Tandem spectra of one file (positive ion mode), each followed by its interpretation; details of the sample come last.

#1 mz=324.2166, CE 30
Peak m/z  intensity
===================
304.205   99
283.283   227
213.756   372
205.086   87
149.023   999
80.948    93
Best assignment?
Likely formula C18H26O4 ([M+NH4]+, ion C18H30NO4+). Estimated probability 0.91. Elutes at 148 s.
Fragment ions: 149.023 C8H5O3+
Ranked candidates for C18H26O4 [M+NH4]+: 1-O-butyl 2-O-hexyl benzene-1,2-dicarboxylate, CCCCCCOC(=O)c1ccccc1C(=O)OCCCC: 11%; none of these: 89%

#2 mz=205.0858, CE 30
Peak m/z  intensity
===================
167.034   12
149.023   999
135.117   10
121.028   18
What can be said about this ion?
Ion formula C12H13O3+; adduct and structure open. May be an in-source fragment. Estimated probability 0.97. Elutes at 147 s.
Fragment ions: 149.023 C8H5O3+ (C4H8 lost)

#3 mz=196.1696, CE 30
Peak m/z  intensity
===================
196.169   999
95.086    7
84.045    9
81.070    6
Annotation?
Ion formula C12H22NO+; adduct and structure open. Estimated probability 1.00. Elutes at 150 s.
Fragment ions: 81.070 C6H9+; 84.045 C4H6NO+; 95.086 C7H11+; 196.169 C12H22NO+ precursor

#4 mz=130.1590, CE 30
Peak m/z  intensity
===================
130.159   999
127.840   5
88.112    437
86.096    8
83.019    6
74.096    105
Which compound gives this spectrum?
Ion formula C8H20N+; adduct and structure open. Estimated probability 1.00. Elutes at 149 s.
Fragment ions: 74.096 C4H12N+ (C4H8 lost); 88.112 C5H14N+ (C3H6 lost); 130.159 C8H20N+ precursor

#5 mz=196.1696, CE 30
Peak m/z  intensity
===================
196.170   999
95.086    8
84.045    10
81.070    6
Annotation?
Ion formula C12H22NO+; adduct and structure open. Estimated probability 1.00. Elutes at 152 s.
Fragment ions: 81.070 C6H9+; 84.045 C4H6NO+; 95.086 C7H11+; 196.170 C12H22NO+ precursor

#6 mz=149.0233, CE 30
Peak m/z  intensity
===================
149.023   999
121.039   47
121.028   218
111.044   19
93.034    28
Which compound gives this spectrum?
Ion formula C8H5O3+; adduct and structure open. Estimated probability 1.00. Elutes at 149 s.
Fragment ions: 93.034 C6H5O+ (C2O2 lost); 121.028 C7H5O2+ (CO lost); 149.023 C8H5O3+ precursor

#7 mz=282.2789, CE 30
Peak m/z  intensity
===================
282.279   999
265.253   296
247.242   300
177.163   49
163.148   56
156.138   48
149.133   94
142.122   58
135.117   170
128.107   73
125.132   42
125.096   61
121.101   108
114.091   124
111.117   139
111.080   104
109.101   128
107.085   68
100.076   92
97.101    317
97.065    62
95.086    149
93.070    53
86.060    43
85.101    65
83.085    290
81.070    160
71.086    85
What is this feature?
Ion formula C18H36NO+; adduct and structure open. Likely class: Fatty Acyls. Estimated probability 1.00. Elutes at 151 s.
Fragment ions: 71.086 C5H11+; 81.070 C6H9+; 83.085 C6H11+; 85.101 C6H13+; 86.060 C4H8NO+; 93.070 C7H9+; 95.086 C7H11+; 97.065 C6H9O+; 97.101 C7H13+; 100.076 C5H10NO+; 107.085 C8H11+; 109.101 C8H13+; 111.080 C7H11O+; 111.117 C8H15+; 114.091 C6H12NO+; 121.101 C9H13+; 125.096 C8H13O+; 125.132 C9H17+; 128.107 C7H14NO+; 135.117 C10H15+; 142.122 C8H16NO+; 149.133 C11H17+; 156.138 C9H18NO+; 247.242 C18H31+ (H2O + NH3 lost); 265.253 C18H33O+ (NH3 lost); 282.279 C18H36NO+ precursor

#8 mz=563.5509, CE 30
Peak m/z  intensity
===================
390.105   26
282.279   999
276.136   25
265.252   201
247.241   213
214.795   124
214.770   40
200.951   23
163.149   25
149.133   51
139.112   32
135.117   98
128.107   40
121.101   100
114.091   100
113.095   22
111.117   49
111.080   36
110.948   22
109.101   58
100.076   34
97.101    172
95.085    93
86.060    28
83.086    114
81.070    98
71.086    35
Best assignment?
Ion formula C36H71N2O2+; adduct and structure open. Estimated probability 1.00. Elutes at 150 s.
Fragment ions: 81.070 C6H9+; 83.086 C6H11+; 95.085 C7H11+; 97.101 C7H13+; 109.101 C8H13+; 111.117 C8H15+; 114.091 C6H12NO+; 121.101 C9H13+; 128.107 C7H14NO+; 135.117 C10H15+; 149.133 C11H17+; 247.241 C18H31+; 265.252 C18H33O+; 282.279 C18H36NO+

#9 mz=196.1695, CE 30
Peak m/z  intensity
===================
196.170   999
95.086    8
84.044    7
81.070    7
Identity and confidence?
Ion formula C12H22NO+; adduct and structure open. Estimated probability 1.00. Elutes at 147 s.
Fragment ions: 81.070 C6H9+; 84.044 C4H6NO+; 95.086 C7H11+; 196.170 C12H22NO+ precursor

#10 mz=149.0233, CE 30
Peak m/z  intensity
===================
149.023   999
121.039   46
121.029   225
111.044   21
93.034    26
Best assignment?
Ion formula C8H5O3+; adduct and structure open. Estimated probability 1.00. Elutes at 152 s.
Fragment ions: 93.034 C6H5O+ (C2O2 lost); 121.029 C7H5O2+ (CO lost); 149.023 C8H5O3+ precursor

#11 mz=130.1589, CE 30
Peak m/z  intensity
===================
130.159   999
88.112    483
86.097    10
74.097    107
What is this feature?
Ion formula C8H20N+; adduct and structure open. Estimated probability 1.00. Elutes at 147 s.
Fragment ions: 74.097 C4H12N+ (C4H8 lost); 88.112 C5H14N+ (C3H6 lost); 130.159 C8H20N+ precursor

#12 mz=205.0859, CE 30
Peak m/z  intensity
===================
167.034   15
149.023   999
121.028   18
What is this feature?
Ion formula C12H13O3+; adduct and structure open. May be an in-source fragment. Estimated probability 0.99. Elutes at 149 s.
Fragment ions: 149.023 C8H5O3+ (C4H8 lost)

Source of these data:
Sample origin: Homo sapiens
Instrument: Thermo Q Exactive HF hybrid Orbitrap
Method: reversed phase C18, positive mode
Treatment: fatty acid supplementation
Time: 6 days
Genotype: HADHA mutant
Mass range: lowmz
Material: iPSC-derived cardiomyocytes
Title: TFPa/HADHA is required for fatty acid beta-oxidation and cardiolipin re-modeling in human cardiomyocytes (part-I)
